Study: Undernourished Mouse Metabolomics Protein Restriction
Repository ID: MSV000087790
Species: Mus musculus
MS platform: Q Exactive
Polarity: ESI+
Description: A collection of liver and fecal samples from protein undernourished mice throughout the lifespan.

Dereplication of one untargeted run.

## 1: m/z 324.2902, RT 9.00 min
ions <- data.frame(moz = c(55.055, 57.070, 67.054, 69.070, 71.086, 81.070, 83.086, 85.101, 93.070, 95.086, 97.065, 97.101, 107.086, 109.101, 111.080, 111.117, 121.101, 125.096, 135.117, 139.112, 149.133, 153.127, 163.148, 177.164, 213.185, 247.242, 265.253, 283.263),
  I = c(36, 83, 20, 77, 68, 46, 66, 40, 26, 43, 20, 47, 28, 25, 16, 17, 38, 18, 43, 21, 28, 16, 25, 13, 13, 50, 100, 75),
  annotation = c("C4H7+", "C4H9+", "C5H7+", "C5H9+", "C5H11+", "C6H9+", "C6H11+", "C6H13+", "C7H9+", "C7H11+", "C6H9O+", "C7H13+", "C8H11+", "C8H13+", "C7H11O+", "C8H15+", "C9H13+", "C8H13O+", "C10H15+", "C9H15O+", "C11H17+", "C10H17O+", "C12H19+", "C13H21+", "C13H25O2+", "C18H31+", "C18H33O+", "C18H35O2+"))
Result: Ion formula C20H38NO2+; adduct and structure open.

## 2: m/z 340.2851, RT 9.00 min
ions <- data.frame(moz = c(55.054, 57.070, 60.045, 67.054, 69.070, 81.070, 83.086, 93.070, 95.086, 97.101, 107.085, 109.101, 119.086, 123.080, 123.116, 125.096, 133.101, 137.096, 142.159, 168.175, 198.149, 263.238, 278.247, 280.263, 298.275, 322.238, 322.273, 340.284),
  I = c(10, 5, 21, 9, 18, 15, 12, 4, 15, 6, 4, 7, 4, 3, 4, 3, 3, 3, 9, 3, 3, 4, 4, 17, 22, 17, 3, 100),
  annotation = c("C4H7+", "C4H9+", "C2H6NO+", "C5H7+", "C5H9+", "C6H9+", "C6H11+", "C7H9+", "C7H11+", "C7H13+", "C8H11+", "C8H13+", "C9H11+", "C8H11O+", "C9H15+", "C8H13O+", "C10H13+", "C9H13O+", "C9H20N+", "C11H22N+", "C11H20NO2+", "C18H31O+", "C18H32NO+", "C18H34NO+", "C18H36NO2+", NA, "C20H36NO2+", "C20H38NO3+ precursor"))
Result: Ion formula C20H38NO3+; adduct and structure open.

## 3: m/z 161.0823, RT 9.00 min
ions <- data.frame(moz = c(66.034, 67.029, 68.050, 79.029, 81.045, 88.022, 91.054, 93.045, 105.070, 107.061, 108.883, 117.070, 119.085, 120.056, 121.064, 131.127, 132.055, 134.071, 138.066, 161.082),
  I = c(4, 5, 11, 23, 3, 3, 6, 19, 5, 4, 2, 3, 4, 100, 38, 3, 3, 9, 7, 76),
  annotation = c(NA, "C3H3N2+", "C4H6N+", "C4H3N2+", NA, NA, NA, "C5H5N2+", NA, "C6H7N2+", NA, NA, NA, "C6H6N3+", "C6H7N3+•", NA, NA, "C7H8N3+", NA, "C8H9N4+ precursor"))
Result: Ion formula C8H9N4+; adduct and structure open.

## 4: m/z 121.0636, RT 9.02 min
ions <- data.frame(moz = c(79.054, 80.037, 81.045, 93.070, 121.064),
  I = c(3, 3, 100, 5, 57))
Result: Unassigned.

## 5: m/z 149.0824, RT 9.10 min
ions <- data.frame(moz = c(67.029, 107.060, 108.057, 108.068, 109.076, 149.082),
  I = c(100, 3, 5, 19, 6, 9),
  annotation = c("C3H3N2+", NA, "C5H6N3+", "C6H8N2+•", "C6H9N2+", "C7H9N4+ precursor"))
Result: Ion formula C7H9N4+; adduct and structure open.
